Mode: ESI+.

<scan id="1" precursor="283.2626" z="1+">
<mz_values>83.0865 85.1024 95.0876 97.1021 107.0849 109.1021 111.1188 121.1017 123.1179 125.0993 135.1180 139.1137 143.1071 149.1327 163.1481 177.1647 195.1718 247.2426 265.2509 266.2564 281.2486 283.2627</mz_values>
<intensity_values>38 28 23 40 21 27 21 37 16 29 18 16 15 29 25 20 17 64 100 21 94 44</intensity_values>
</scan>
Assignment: Ion formula C18H35O2+; adduct and structure open. (p = 1.00). Eluted at 8.1 min.
Peak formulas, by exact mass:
- 83.0865 = C6H11+
- 85.1024 = C6H13+
- 97.1021 = C7H13+
- 107.0849 = C8H11+
- 109.1021 = C8H13+
- 121.1017 = C9H13+
- 123.1179 = C9H15+
- 135.1180 = C10H15+
- 143.1071 = C8H15O2+
- 149.1327 = C11H17+
- 247.2426 = C18H31+ (2 H2O lost)
- 265.2509 = C18H33O+ (H2O lost)
- 283.2627 = C18H35O2+ precursor

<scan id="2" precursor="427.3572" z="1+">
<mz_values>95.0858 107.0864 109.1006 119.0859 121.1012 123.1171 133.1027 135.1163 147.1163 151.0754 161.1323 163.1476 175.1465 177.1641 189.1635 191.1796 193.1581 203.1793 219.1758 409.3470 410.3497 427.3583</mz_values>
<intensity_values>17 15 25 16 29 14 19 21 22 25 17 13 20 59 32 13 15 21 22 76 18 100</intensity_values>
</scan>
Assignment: Ion formula C29H47O2+; adduct and structure open. (p = 1.00). Eluted at 8.1 min.
Peak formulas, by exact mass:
- 95.0858 = C7H11+
- 107.0864 = C8H11+
- 109.1006 = C8H13+
- 119.0859 = C9H11+
- 121.1012 = C9H13+
- 123.1171 = C9H15+
- 135.1163 = C10H15+
- 147.1163 = C11H15+
- 151.0754 = C9H11O2+
- 161.1323 = C12H17+
- 163.1476 = C12H19+
- 177.1641 = C13H21+
- 189.1635 = C14H21+
- 191.1796 = C14H23+
- 193.1581 = C13H21O+
- 203.1793 = C15H23+
- 219.1758 = C15H23O+
- 409.3470 = C29H45O+ (H2O lost)
- 427.3583 = C29H47O2+ precursor

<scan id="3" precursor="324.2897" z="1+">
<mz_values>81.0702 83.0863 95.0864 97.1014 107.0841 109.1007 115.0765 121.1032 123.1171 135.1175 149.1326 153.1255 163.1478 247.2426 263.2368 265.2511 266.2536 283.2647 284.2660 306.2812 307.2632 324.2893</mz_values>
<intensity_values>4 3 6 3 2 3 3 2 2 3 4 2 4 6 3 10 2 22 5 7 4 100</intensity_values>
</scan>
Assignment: Ion formula C20H38NO2+; adduct and structure open. (p = 0.98). Eluted at 8.2 min.
Peak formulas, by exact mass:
- 81.0702 = C6H9+
- 83.0863 = C6H11+
- 95.0864 = C7H11+
- 97.1014 = C7H13+
- 109.1007 = C8H13+
- 115.0765 = C6H11O2+
- 123.1171 = C9H15+
- 135.1175 = C10H15+
- 149.1326 = C11H17+
- 163.1478 = C12H19+
- 247.2426 = C18H31+ (C2H7NO2 lost)
- 263.2368 = C18H31O+ (C2H7NO lost)
- 265.2511 = C18H33O+ (C2H5NO lost)
- 283.2647 = C18H35O2+ (C2H3N lost)
- 306.2812 = C20H36NO+ (H2O lost)
- 307.2632 = C20H35O2+ (NH3 lost)
- 324.2893 = C20H38NO2+ precursor

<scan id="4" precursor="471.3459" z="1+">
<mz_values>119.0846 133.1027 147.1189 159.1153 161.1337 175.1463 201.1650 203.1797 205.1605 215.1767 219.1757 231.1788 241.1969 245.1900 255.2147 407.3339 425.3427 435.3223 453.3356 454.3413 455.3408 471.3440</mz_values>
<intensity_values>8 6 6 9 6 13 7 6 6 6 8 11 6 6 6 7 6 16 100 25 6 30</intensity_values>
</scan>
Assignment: Ion formula C30H47O4+; adduct and structure open. (p = 1.00). Eluted at 8.3 min.
Chance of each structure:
- 0.16 Gypsogenin, CC1(C)CCC2(C(=O)O)CCC3(C)C(=CCC4C5(C)CCC(O)C(C)(C=O)C5CCC43C)C2C1 as [M+H]+
- 0.06 CC1(C)CCC2(C=O)CCC3(C)C(=CCC4C5(C)CC(O)C(O)C(C)(C=O)C5CCC43C)C2C1 as [M+H]+
- 0.05 Dillenic acid C, CC1(C(=O)O)CCC2(C)CCC3(C)C(=CCC4C5(C)C(O)CC(=O)C(C)(C)C5CCC43C)C2C1 as [M+H]+
- 0.04 Asiatic Acid, CC1CCC2(C(=O)O)CCC3(C)C(=CCC4C5(C)CC(O)C(O)C(C)(CO)C5CCC43C)C2C1C as [M+H-H2O]+
- 0.03 Demethylregelin, CC1C(C(=O)O)CC(O)C2(C)CCC3(C)C(=CCC4C5(C)CCC(=O)C(C)(C)C5CCC43C)C12 as [M+H]+
- 0.66 none of these
Peak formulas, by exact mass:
- 119.0846 = C9H11+
- 161.1337 = C12H17+
- 201.1650 = C15H21+
- 203.1797 = C15H23+
- 219.1757 = C15H23O+
- 241.1969 = C18H25+
- 245.1900 = C17H25O+
- 407.3339 = C29H43O+ (CH2O2 + H2O lost)
- 425.3427 = C29H45O2+ (CH2O2 lost)
- 435.3223 = C30H43O2+ (2 H2O lost)
- 453.3356 = C30H45O3+ (H2O lost)
- 471.3440 = C30H47O4+ precursor

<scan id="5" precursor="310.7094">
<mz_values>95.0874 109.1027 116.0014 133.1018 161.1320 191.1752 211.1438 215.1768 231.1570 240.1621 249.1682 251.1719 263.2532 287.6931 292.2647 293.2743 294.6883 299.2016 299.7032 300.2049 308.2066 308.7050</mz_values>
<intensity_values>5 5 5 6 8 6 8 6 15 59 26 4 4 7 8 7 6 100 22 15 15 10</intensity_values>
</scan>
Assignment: Not annotated. Eluted at 8.3 min.

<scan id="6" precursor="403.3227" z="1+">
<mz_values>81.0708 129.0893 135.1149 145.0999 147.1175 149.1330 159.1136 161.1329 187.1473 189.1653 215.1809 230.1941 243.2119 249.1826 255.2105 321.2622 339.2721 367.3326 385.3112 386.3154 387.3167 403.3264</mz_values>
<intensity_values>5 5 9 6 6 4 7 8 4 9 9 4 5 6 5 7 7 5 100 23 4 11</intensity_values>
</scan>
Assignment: Ion formula C26H43O3+; adduct and structure open. Likely class: Steroids and steroid derivatives. (p = 1.00). Eluted at 8.3 min.
Peak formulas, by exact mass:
- 81.0708 = C6H9+
- 145.0999 = C11H13+
- 147.1175 = C11H15+
- 149.1330 = C11H17+
- 161.1329 = C12H17+
- 187.1473 = C14H19+
- 189.1653 = C14H21+
- 215.1809 = C16H23+
- 243.2119 = C18H27+
- 255.2105 = C19H27+
- 385.3112 = C26H41O2+ (H2O lost)

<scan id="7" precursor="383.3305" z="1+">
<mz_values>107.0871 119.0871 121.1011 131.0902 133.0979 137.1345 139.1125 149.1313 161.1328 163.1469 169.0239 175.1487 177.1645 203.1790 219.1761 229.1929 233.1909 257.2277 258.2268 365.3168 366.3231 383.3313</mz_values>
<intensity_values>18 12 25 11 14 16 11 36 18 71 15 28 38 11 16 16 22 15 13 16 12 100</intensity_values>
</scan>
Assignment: Ion formula C27H43O+; adduct and structure open. (p = 0.91). Eluted at 8.3 min.
Peak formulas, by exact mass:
- 121.1011 = C9H13+
- 139.1125 = C9H15O+
- 149.1313 = C11H17+
- 161.1328 = C12H17+
- 163.1469 = C12H19+
- 175.1487 = C13H19+
- 177.1645 = C13H21+
- 203.1790 = C15H23+
- 219.1761 = C15H23O+
- 233.1909 = C16H25O+
- 257.2277 = C19H29+
- 383.3313 = C27H43O+ precursor

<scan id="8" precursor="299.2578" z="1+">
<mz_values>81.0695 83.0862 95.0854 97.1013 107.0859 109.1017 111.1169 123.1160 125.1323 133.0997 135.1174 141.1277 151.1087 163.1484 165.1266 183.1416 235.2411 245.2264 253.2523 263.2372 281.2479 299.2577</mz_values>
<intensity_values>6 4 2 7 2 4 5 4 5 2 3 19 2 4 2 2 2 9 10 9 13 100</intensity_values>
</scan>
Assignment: Ion formula C18H35O3+; adduct and structure open. (p = 1.00). Eluted at 8.4 min.
Peak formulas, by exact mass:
- 81.0695 = C6H9+
- 83.0862 = C6H11+
- 95.0854 = C7H11+
- 97.1013 = C7H13+
- 107.0859 = C8H11+
- 109.1017 = C8H13+
- 111.1169 = C8H15+
- 123.1160 = C9H15+
- 125.1323 = C9H17+
- 135.1174 = C10H15+
- 141.1277 = C9H17O+
- 163.1484 = C12H19+
- 235.2411 = C17H31+ (CH2O2 + H2O lost)
- 245.2264 = C18H29+ (3 H2O lost)
- 253.2523 = C17H33O+ (CH2O2 lost)
- 263.2372 = C18H31O+ (2 H2O lost)
- 281.2479 = C18H33O2+ (H2O lost)
- 299.2577 = C18H35O3+ precursor

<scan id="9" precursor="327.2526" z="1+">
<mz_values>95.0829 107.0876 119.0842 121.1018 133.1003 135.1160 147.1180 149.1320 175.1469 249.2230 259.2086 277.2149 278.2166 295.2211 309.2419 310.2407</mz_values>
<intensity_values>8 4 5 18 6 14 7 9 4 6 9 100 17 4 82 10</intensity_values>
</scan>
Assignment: C19H35O4+; most likely C19H34O4 as [M+H]+. No structure assigned. (p = 0.93). Eluted at 8.4 min.
Peak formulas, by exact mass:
- 119.0842 = C9H11+
- 121.1018 = C9H13+
- 133.1003 = C10H13+
- 135.1160 = C10H15+
- 147.1180 = C11H15+
- 149.1320 = C11H17+
- 175.1469 = C13H19+
- 249.2230 = C17H29O+ (C2H6O3 lost)
- 277.2149 = C18H29O2+ (CH6O2 lost)
- 309.2419 = C19H33O3+ (H2O lost)

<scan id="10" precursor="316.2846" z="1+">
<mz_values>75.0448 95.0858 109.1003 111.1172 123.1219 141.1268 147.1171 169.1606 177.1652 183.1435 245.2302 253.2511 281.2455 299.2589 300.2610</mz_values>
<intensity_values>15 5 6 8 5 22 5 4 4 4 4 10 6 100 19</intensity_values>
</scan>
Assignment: Ion formula C18H38NO3+; adduct and structure open. Likely class: Fatty Acyls. (p = 1.00). Eluted at 8.4 min.
Peak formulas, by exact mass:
- 75.0448 = C3H7O2+
- 95.0858 = C7H11+
- 109.1003 = C8H13+
- 111.1172 = C8H15+
- 141.1268 = C9H17O+
- 147.1171 = C11H15+
- 253.2511 = C17H33O+ (CH5NO2 lost)
- 281.2455 = C18H33O2+ (H2O + NH3 lost)
- 299.2589 = C18H35O3+ (NH3 lost)

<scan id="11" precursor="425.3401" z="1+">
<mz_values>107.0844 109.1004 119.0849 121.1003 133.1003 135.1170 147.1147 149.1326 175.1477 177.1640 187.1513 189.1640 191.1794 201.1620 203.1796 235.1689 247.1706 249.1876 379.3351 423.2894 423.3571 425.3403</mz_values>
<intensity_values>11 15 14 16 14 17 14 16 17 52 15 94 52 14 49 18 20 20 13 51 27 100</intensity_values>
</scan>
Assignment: Ion formula C29H45O2+; adduct and structure open. Likely class: Prenol lipids. (p = 1.00). Eluted at 8.5 min.
Peak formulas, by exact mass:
- 107.0844 = C8H11+
- 109.1004 = C8H13+
- 119.0849 = C9H11+
- 121.1003 = C9H13+
- 133.1003 = C10H13+
- 135.1170 = C10H15+
- 149.1326 = C11H17+
- 175.1477 = C13H19+
- 177.1640 = C13H21+
- 189.1640 = C14H21+
- 191.1794 = C14H23+
- 203.1796 = C15H23+
- 235.1689 = C15H23O2+
- 247.1706 = C16H23O2+
- 379.3351 = C28H43+ (CH2O2 lost)
- 425.3403 = C29H45O2+ precursor

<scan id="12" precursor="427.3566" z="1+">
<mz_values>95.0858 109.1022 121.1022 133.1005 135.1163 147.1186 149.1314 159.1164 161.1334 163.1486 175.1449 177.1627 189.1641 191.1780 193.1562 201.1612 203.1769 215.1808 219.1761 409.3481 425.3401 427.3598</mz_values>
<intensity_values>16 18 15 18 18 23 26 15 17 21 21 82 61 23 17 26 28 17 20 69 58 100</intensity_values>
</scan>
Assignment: Ion formula C29H47O2+; adduct and structure open. (p = 1.00). Eluted at 8.6 min.
Peak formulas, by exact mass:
- 95.0858 = C7H11+
- 109.1022 = C8H13+
- 121.1022 = C9H13+
- 133.1005 = C10H13+
- 135.1163 = C10H15+
- 149.1314 = C11H17+
- 159.1164 = C12H15+
- 161.1334 = C12H17+
- 163.1486 = C12H19+
- 177.1627 = C13H21+
- 189.1641 = C14H21+
- 191.1780 = C14H23+
- 215.1808 = C16H23+
- 219.1761 = C15H23O+
- 409.3481 = C29H45O+ (H2O lost)
- 427.3598 = C29H47O2+ precursor

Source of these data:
Species: Mus musculus
Acquired on: maXis
Study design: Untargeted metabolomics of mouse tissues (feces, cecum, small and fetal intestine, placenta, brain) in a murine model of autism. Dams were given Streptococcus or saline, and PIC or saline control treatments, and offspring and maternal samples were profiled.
Run details: material: cecum; treatment: control with PIC
Dataset: CalTech murine model autism study
MassIVE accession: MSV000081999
